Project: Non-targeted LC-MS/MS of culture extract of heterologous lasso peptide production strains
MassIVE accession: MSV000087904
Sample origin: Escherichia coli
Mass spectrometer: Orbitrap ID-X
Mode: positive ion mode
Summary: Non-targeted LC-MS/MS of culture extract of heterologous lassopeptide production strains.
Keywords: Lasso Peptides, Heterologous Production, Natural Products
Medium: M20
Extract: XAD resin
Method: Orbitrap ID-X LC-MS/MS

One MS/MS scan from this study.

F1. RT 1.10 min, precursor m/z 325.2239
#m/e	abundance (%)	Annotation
60.044	3
61.011	3
70.065	89	C4H8N+
72.081	35	C4H10N+
84.044	8	C4H6NO+
84.081	100	C5H10N+
86.096	9	C5H12N+
95.060	3
101.107	3
110.071	43	C5H8N3+
111.092	4
115.087	3
116.071	4
129.102	16	C6H13N2O+
130.086	6	C6H12NO2+
147.113	3
156.077	10	C6H10N3O2+
181.134	30	C10H17N2O+
183.150	5	C10H19N2O+
210.160	33	C11H20N3O+
297.229	3
325.224	5	C16H29N4O3+ precursor
ID: Ion C16H29N4O3+, likely [M+H]+ of C16H28N4O3; structure open.
Structure candidates, most likely first: CC(C)C1NC(=O)C(CCCCN)NC(=O)C2CCCN2C1=O as [M+H]+ (in silico), p=8%; CC(C)C1NC(=O)C2CCCN2C(=O)C(CCCCN)NC1=O as [M+H]+ (in silico), p=4%; Lys-Val-Pro, CC(C)C(NC(=O)C(N)CCCCN)C(=O)N1CCCC1C(=O)O as [M+H-H2O]+, p=4%; something else, p=84%
